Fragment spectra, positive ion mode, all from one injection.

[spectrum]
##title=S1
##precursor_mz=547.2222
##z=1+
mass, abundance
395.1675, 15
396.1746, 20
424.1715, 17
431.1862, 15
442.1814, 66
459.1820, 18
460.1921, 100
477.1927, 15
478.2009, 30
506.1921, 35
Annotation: No annotation. RT = 5.1 min

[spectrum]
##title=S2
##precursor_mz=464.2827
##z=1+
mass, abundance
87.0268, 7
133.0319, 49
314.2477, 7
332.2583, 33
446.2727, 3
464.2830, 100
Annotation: Tentative composition C26H42NO4S+. Confidence 0.75. RT = 5.2 min.
Annotated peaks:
- 87.0268 C4H7S+
- 133.0319 C5H9O2S+
- 314.2477 C21H32NO+
- 332.2583 C21H34NO2+
- 446.2727 C26H40NO3S+ (loss of H2O)
- 464.2830 precursor

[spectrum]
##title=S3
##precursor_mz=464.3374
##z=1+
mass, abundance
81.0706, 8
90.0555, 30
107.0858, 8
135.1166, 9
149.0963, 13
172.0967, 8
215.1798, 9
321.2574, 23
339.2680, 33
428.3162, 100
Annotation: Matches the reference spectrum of Ala-DCA. Formula C27H45NO5, ion [M+H]+, structure CC(NC(=O)CCC(C)C1CCC2C3CCC4CC(O)CCC4(C)C3CC(O)C12C)C(=O)O. Could also be Ala-HDCA (CC(NC(=O)CCC(C)C1CCC2C3CC(O)C4CC(O)CCC4(C)C3CCC12C)C(=O)O). RT = 5.4 min.
Annotated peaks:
- 81.0706 C6H9+
- 90.0555 C3H8NO2+
- 107.0858 C8H11+
- 172.0967 C8H14NO3+
- 215.1798 C16H23+
- 321.2574 C24H33+
- 339.2680 C24H35O+
- 428.3162 C27H42NO3+ (loss of 2 H2O)

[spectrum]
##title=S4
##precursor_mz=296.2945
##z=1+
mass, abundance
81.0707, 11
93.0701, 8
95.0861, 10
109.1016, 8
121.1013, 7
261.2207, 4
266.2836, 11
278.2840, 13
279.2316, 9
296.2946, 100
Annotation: Composition C19H38NO+; not identified further. Confidence 0.98. RT = 5.4 min.
Annotated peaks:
- 81.0707 C6H9+
- 93.0701 C7H9+
- 95.0861 C7H11+
- 109.1016 C8H13+
- 266.2836 C18H36N+ (loss of CH2O)
- 278.2840 C19H36N+ (loss of H2O)
- 296.2946 precursor

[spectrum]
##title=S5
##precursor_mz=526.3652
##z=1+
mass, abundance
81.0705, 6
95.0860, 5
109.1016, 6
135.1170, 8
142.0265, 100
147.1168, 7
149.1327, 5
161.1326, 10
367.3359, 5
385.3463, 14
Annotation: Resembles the [M+H]+ spectrum of a known compound (CC(C)CCCC(C)C1CCC2C3CC=C4CC(OP(=O)(O)OCCN)CCC4(C)C3CCC12C, m/z 510.3707); the precursor differs by +O. Ion C29H53NO5P+, neutral C29H52NO5P. Most simply an extra oxygen (hydroxylated or oxidized form), position undetermined. Treat the relationship as a lead only. RT = 5.5 min.
Annotated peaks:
- 81.0705 C6H9+
- 95.0860 C7H11+
- 109.1016 C8H13+
- 142.0265 C2H9NO4P+
- 147.1168 C11H15+
- 149.1327 C11H17+
- 161.1326 C12H17+
- 385.3463 C27H45O+

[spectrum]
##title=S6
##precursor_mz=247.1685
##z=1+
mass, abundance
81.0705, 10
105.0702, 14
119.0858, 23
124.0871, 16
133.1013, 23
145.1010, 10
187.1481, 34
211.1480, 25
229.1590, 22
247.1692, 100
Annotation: Composition C16H23O2+; not identified further. Possibly formed in the source. Confidence 1.00. RT = 5.8 min.
Annotated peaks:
- 81.0705 C6H9+
- 105.0702 C8H9+
- 119.0858 C9H11+
- 133.1013 C10H13+
- 145.1010 C11H13+
- 187.1481 C14H19+ (loss of C2H4O2)
- 211.1480 C16H19+ (loss of 2 H2O)
- 229.1590 C16H21O+ (loss of H2O)
- 247.1692 precursor

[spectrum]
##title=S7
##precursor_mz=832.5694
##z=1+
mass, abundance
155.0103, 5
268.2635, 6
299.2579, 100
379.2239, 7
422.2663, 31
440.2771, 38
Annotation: Unknown. RT = 5.8 min

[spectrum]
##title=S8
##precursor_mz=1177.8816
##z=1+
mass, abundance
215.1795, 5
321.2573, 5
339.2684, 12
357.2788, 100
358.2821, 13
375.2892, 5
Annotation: Unassigned. RT = 5.8 min

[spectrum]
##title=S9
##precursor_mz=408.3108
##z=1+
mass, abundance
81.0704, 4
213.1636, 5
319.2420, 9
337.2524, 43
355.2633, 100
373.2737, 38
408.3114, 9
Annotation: Composition C24H42NO4+; not identified further. Confidence 1.00. RT = 5.8 min.
Annotated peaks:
- 81.0704 C6H9+
- 213.1636 C16H21+
- 319.2420 C24H31+ (loss of H11NO4)
- 337.2524 C24H33O+ (loss of H9NO3)
- 355.2633 C24H35O2+ (loss of 2 H2O + NH3)
- 373.2737 C24H37O3+ (loss of H2O + NH3)
- 408.3114 precursor

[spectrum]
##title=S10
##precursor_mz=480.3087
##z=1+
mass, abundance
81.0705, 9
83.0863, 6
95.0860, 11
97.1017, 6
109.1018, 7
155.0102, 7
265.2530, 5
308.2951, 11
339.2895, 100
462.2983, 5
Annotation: Level 3: LPE 18:1 | C23H46NO7P | [M+H]+. RT = 6.1 min.
Annotated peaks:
- 81.0705 C6H9+
- 83.0863 C6H11+
- 95.0860 C7H11+
- 97.1017 C7H13+
- 109.1018 C8H13+
- 155.0102 C3H8O5P+
- 265.2530 C18H33O+
- 308.2951 C20H38NO+
- 339.2895 C21H39O3+
- 462.2983 C23H45NO6P+ (loss of H2O)

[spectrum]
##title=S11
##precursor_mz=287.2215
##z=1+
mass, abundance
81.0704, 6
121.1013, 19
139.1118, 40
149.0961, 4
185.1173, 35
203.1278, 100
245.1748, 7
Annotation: C16H31O4+; most likely C16H30O4 as [M+H]+. No structure assigned. Confidence 0.99. RT = 6.9 min.
Annotated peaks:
- 81.0704 C6H9+
- 139.1118 C9H15O+
- 149.0961 C10H13O+
- 185.1173 C10H17O3+
- 203.1278 C10H19O4+ (loss of C6H12)
- 245.1748 C13H25O4+ (loss of C3H6)
Ranked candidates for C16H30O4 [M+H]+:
- 0.30 Diisopropyl sebacate, CC(C)OC(=O)CCCCCCCCC(=O)OC(C)C
- 0.70 not listed

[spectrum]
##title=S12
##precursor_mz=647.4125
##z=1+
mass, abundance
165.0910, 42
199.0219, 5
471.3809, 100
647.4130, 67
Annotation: C35H60NaO9+; most likely C35H60O9 as [M+Na]+. No structure assigned. Confidence 0.98. RT = 7.1 min.
Annotated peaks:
- 165.0910 C10H13O2+
- 199.0219 C6H8NaO6+
- 471.3809 C29H52NaO3+
- 647.4130 precursor

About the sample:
Sample origin: Mus musculus
MS platform: Q Exactive
Material: feces
Treatment: normal diet (control)
Method: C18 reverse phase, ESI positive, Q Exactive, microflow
Health: healthy
Extract: methanol-water (4:1)
Time: day 47
Study: 09182020 Mouse diet study microflow
